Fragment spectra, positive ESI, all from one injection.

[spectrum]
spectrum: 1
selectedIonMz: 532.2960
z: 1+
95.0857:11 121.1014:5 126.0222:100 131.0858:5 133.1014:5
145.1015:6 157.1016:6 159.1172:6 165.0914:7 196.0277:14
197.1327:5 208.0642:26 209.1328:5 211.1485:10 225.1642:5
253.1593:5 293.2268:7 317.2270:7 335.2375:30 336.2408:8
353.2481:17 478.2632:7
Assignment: Main product ions: 335.2375 C24H31O+, 126.0222 C2H8NO3S+. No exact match. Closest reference: (((3a,7a,22S)-3,7,22-trihydroxy-24-oxocholan-24-yl)amino)ethanesulfonic acid, CC(CC(O)C(=O)NCCS(=O)(=O)O)C1CCC2C3C(O)CC4CC(O)CCC4(C)C3CCC12C ([M+H]+ 516.2990), shifted by +15.9949 (+O). So [M+H]+ of C26H45NO8S. The formula is firmer than the structure. RT = 176 s

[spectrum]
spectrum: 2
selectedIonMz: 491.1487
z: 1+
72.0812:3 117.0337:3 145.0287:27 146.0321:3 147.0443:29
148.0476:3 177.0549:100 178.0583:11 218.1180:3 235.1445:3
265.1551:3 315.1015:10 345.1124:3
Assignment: Peaks explained: 177.0549 C10H9O3+, 147.0443 C9H7O2+, 145.0287 C9H5O2+. C23H27N2O8S+; most likely C23H26N2O8S as [M+H]+. No structure assigned. Likely class: Cinnamic acids and derivatives. (p = 0.99). RT = 177 s.
Candidates for C23H26N2O8S [M+H]+, with the chance of each: COc1cc(C=CC(=O)NCCCCNC(=O)C=Cc2ccc(OS(=O)(=O)O)cc2)ccc1O (in silico), p=17% | COc1cc(C=CC(=O)N(CCCCN)C(=O)C=Cc2ccc(OS(=O)(=O)O)cc2)ccc1O (in silico), p=3% | other, p=80%

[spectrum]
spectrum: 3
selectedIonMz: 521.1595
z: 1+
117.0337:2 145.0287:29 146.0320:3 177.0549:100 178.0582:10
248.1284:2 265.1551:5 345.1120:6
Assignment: Assigned ions: 177.0549 C10H9O3+, 145.0287 C9H5O2+. C24H29N2O9S+; most likely C24H28N2O9S as [M+H]+. No structure assigned. Likely class: Cinnamic acids and derivatives. (p = 0.99). RT = 178 s.
Candidates for C24H28N2O9S [M+H]+, with the chance of each: COc1cc(C=CC(=O)NCCCCNC(=O)C=Cc2ccc(OS(=O)(=O)O)c(OC)c2)ccc1O (in silico), p=14% | other, p=86%

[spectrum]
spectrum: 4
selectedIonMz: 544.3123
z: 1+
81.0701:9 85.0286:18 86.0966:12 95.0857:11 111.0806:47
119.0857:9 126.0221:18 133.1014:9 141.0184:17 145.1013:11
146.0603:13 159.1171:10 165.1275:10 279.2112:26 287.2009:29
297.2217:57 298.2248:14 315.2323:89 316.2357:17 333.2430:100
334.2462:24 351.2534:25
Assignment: Fragment formulas: 333.2430 C21H33O3+, 315.2323 C21H31O2+. C27H46NO10+; most likely C27H42O10 as [M+NH4]+. No structure assigned. Likely class: Steroids and steroid derivatives. (p = 0.91). RT = 179 s

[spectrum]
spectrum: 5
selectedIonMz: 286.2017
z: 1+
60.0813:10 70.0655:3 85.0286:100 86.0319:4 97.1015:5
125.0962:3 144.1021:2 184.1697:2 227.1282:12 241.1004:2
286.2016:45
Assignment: Peaks explained: 227.1282 C12H19O4+, 85.0286 C4H5O2+, 60.0813 C3H10N+. Ion formula C15H28NO4+; adduct and structure open. Likely class: Fatty Acyls. (p = 1.00). RT = 180 s

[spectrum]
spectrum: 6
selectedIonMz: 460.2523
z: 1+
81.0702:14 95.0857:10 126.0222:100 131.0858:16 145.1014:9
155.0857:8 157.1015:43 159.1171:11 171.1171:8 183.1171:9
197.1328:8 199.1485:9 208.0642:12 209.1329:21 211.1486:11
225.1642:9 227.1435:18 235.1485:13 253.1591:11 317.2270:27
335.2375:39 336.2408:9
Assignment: Fragments: 335.2375 C24H31O+, 317.2270 C24H29+, 227.1435 C16H19O+, 209.1329 C16H17+, 157.1015 C12H13+, 126.0222 C2H8NO3S+. Best ion formula, uncertain: C26H38NO4S+. (p = 0.53). RT = 181 s

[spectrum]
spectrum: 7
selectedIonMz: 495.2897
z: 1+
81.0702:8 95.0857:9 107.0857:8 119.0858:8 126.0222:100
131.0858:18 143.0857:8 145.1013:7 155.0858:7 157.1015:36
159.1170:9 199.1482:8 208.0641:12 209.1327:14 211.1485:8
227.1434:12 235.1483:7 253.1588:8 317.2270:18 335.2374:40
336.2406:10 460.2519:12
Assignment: Assigned ions: 157.1015 C12H13+, 126.0222 C2H8NO3S+. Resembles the [M+NH4]+ spectrum of (((3b)-3-hydroxy-24-oxocholan-5-en-24-yl)amino)ethanesulfonic acid (CC(CCC(=O)NCCS(=O)(=O)O)C1CCC2C3CC=C4CC(O)CCC4(C)C3CCC12C, m/z 499.3200); the precursor differs by -H4. Formula C26H39NO5S, [M+NH4]+. The scaffold is a hypothesis. RT = 181 s

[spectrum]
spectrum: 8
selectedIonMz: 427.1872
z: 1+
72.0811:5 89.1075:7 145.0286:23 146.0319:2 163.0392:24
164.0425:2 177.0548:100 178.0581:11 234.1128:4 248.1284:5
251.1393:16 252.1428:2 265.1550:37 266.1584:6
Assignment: Peaks explained: 265.1550 C14H21N2O3+, 251.1393 C13H19N2O3+, 177.0548 C10H9O3+, 163.0392 C9H7O3+, 145.0286 C9H5O2+, 89.1075 C4H13N2+. C23H27N2O6+; most likely C23H26N2O6 as [M+H]+. No structure assigned. Likely class: Phenols. (p = 1.00). RT = 181 s.
Candidates for C23H26N2O6 [M+H]+, with the chance of each: COc1cc(C=CC(=O)NCCCCNC(=O)C=Cc2ccc(O)c(O)c2)ccc1O (in silico), p=20% | other, p=80%

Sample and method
Sample origin: Mus musculus
Acquired on: Q Exactive
This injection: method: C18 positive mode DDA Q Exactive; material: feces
Dataset: Maternal Infant Mouse Antibiotics
Repository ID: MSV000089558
